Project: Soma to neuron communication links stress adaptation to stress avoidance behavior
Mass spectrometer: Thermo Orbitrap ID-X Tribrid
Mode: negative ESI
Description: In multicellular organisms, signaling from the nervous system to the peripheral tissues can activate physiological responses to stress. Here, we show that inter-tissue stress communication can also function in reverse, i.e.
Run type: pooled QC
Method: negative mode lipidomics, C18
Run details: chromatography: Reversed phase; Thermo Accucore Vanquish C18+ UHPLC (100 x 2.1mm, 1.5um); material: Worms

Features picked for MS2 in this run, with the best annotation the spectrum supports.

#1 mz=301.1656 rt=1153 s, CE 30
59.0025	223
59.0137	999	C2H3O2-
87.0093	251	C3H3O3-
121.0294	597	C7H5O2-
228.8710	199
301.1657	340	C15H25O6- (precursor)
What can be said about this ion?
Composition C15H25O6-; not identified further. Estimated probability 0.92.

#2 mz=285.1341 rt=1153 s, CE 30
59.0139	999	C2H3O2-
99.1330	238
121.0300	959	C7H5O2-
203.0315	351
267.1994	281
285.1358	282	C14H21O6- (precursor)
What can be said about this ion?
Composition C14H21O6-; not identified further. Estimated probability 0.90.

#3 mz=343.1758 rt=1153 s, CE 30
59.0139	999	C2H3O2-
87.0093	276	C3H3O3-
106.1213	223
237.7325	246
Annotation?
Composition C17H27O7-; not identified further. Estimated probability 0.93.

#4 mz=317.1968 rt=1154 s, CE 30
57.0346	145	C3H5O-
59.0138	999	C2H3O2-
87.0086	368	C3H3O3-
99.0451	473	C5H7O2-
113.0613	234	C6H9O2-
234.9772	309
317.2012	257
Annotation?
Composition C16H29O6-; not identified further. Estimated probability 0.98.

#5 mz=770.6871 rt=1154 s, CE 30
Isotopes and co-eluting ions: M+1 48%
281.2487	32
351.3626	35
396.3848	31
397.3687	145	C25H49O3-
440.4108	92	C27H54NO3-
452.4111	76	C28H54NO3-
710.6668	999	C44H88NO5- (loss of C2H4O2)
711.6699	156
What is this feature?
Ion C46H92NO7-, likely [M+CH3COO]- of C44H89NO5; structure open. Likely class: Sphingolipids. Estimated probability 0.98.

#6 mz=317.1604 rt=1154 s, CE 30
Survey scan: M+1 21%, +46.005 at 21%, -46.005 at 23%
59.0139	999	C2H3O2-
87.0087	274	C3H3O3-
89.0571	151
99.0452	373	C5H7O2-
113.0608	179	C6H9O2-
257.1028	209	C12H17O6- (loss of C3H8O)
317.1611	346	C15H25O7- (precursor)
Which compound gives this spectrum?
Composition C15H25O7-; not identified further. Estimated probability 0.92.

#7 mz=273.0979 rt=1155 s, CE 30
59.0140	999	C2H3O2-
67.9639	227
83.0778	251
87.0088	553	C3H3O3-
213.0770	802	C10H13O5- (loss of C2H4O2)
273.0997	486	C12H17O7- (precursor)
Annotation?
Composition C12H17O7-; not identified further. Estimated probability 0.99.

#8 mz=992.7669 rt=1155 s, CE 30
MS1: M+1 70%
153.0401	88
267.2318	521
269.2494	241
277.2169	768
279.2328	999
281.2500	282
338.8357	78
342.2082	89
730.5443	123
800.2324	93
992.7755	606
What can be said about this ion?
Unknown.

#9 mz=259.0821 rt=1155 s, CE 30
53.0667	211
59.0140	686	C2H3O2-
73.0297	271	C3H5O2-
87.0086	999	C3H3O3-
96.0281	231
108.9121	252
241.1094	235
259.0858	433
What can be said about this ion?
Composition C11H15O7-; not identified further. Estimated probability 0.99.

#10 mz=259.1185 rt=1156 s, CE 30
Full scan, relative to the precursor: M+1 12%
57.0347	167	C3H5O-
59.0139	723	C2H3O2-
87.0085	933	C3H3O3-
112.0449	182
143.0707	211	C7H11O3-
259.1196	999	C12H19O6- (precursor)
Identity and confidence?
Composition C12H19O6-; not identified further. Estimated probability 0.99.

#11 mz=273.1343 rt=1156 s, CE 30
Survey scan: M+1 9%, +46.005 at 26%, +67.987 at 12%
57.0346	259	C3H5O-
59.0139	862	C2H3O2-
87.0089	704	C3H3O3-
113.0613	230	C6H9O2-
143.0706	253	C7H11O3-
213.0773	640	C10H13O5- (loss of C3H8O)
220.0224	252
273.1346	999	C13H21O6- (precursor)
Best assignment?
Composition C13H21O6-; not identified further. Estimated probability 1.00.

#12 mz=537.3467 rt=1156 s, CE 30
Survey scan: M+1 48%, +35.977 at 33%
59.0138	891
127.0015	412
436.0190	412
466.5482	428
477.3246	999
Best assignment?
No annotation.

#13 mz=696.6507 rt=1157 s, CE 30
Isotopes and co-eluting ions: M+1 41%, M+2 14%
139.9541	104
392.3901	153	C26H50NO-
636.6305	999	C41H82NO3- (loss of C2H4O2)
637.6223	140
Which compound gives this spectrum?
[M+CH3COO]- of Cer 41:0;O2, C41H83NO3. Estimated probability 0.92.

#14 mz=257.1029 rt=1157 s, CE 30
55.0184	324	C3H3O-
87.0085	598	C3H3O3-
153.0917	550	C9H13O2-
257.1030	999	C12H17O6- (precursor)
Annotation?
Composition C12H17O6-; not identified further. Estimated probability 0.95.

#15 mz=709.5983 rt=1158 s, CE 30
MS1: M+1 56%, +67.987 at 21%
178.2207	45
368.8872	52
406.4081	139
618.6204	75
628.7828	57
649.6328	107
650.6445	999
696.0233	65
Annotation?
No annotation.

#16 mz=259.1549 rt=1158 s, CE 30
59.0139	622	C2H3O2-
71.9547	190
87.0087	999	C3H3O3-
99.0450	250	C5H7O2-
113.0600	215	C6H9O2-
121.0287	209	C7H5O2-
198.2441	209
259.1528	471	C13H23O5- (precursor)
Which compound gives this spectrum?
Composition C13H23O5-; not identified further. Estimated probability 0.99.

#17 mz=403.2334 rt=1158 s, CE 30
59.0138	999	C2H3O2-
113.0609	355	C6H9O2-
141.1042	174
175.9941	183
What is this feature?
Composition C20H35O8-; not identified further. Estimated probability 0.94.

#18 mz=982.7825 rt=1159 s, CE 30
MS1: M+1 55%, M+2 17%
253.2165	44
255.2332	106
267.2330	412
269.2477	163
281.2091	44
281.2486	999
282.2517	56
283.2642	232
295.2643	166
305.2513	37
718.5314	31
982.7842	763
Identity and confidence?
No confident match or formula.
